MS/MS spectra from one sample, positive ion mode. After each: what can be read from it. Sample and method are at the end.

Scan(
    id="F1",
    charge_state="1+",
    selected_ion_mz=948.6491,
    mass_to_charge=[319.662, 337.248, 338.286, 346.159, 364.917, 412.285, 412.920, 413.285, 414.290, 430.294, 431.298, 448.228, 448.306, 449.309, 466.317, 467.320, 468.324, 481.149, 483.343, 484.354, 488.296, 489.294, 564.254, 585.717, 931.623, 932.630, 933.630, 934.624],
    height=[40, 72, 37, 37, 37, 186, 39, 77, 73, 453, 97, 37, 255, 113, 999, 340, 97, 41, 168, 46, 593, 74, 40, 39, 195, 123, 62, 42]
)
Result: Composition C52H90N3O12+; not identified further. Another ion of the same compound would help confirm this. Estimated probability 0.91. Observed at 5.0 min.
Peaks:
  337.248 = C19H33N2O3+
  412.285 = C26H38NO3+
  414.290 = C28H36N3+
  430.294 = C26H40NO4+
  448.306 = C26H42NO5+
  466.317 = C26H44NO6+
  481.149 = C26H25O9+
  483.343 = C26H47N2O6+
  489.294 = C27H41N2O6+
  931.623 = C52H87N2O12+
  932.630 = C52H88N2O12+•

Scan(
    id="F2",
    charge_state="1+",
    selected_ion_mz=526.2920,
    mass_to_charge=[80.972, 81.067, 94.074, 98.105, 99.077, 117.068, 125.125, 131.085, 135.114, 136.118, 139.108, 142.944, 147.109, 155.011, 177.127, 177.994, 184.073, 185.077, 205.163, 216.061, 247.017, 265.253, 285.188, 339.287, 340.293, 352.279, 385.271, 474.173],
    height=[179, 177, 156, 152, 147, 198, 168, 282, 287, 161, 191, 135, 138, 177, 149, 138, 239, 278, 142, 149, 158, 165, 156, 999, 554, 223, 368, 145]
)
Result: Formula only (level 4): ion C27H45NO7P+; adduct uncertain. Observed at 6.5 min.
Peaks:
  131.085 = C10H11+
  155.011 = C3H8O5P+
  177.127 = C12H17O+
  184.073 = C5H15NO4P+
  265.253 = C18H33O+
  339.287 = C21H39O3+

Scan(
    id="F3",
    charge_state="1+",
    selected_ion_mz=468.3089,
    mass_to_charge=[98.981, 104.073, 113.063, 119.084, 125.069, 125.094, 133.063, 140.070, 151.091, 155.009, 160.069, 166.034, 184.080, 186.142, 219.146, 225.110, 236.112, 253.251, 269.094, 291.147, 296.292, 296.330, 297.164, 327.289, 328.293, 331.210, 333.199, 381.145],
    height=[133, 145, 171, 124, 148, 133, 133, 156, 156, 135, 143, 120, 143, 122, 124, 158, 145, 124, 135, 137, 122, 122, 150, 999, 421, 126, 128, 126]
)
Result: Level 3: LPE 17:0 | C22H46NO7P | [M+H]+. Observed at 7.1 min.
Peaks:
  119.084 = C9H11+
  140.070 = C7H10NO2+
  253.251 = C17H33O+
  296.330 = C20H42N+
  327.289 = C20H39O3+

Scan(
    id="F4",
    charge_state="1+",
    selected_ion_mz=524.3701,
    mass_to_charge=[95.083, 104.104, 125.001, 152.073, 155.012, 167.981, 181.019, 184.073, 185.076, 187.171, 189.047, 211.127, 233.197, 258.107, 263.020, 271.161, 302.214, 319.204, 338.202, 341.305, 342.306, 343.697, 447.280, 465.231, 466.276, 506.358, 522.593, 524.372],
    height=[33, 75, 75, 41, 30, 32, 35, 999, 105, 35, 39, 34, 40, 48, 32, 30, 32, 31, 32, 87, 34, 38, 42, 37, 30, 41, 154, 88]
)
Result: Composition C26H55NO7P+; not identified further. Class: Glycerophospholipids. Estimated probability 1.00. Observed at 7.2 min.
Peaks:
  125.001 = C2H6O4P+
  184.073 = C5H15NO4P+
  341.305 = C21H41O3+
  506.358 = C26H53NO6P+
  524.372 = C26H55NO7P+ (precursor)

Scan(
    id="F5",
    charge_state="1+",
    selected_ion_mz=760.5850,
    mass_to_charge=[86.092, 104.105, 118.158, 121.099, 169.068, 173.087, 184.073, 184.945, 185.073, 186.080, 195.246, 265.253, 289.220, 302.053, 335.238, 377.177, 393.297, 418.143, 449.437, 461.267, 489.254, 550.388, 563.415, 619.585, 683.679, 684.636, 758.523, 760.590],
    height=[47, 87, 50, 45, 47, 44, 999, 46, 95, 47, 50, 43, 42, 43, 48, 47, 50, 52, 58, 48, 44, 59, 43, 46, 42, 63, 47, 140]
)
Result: Lipid: PC 34:1 (C42H82NO8P, [M+H]+). Observed at 7.6 min.
Peaks:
  184.073 = C5H15NO4P+
  265.253 = C18H33O+
  335.238 = C24H31O+
  393.297 = C24H41O4+
  449.437 = C30H57O2+
  461.267 = C23H42O7P+
  550.388 = C28H57NO7P+
  760.590 = C42H83NO8P+ (precursor)

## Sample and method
Organism listed for the study: Pseudomonas aeruginosa group
Acquired on: maXis
Sample: setting: pH 5; health: cystic fibrosis; material: sputum culture in artificial CF medium
Title: WinCF pH Experiments
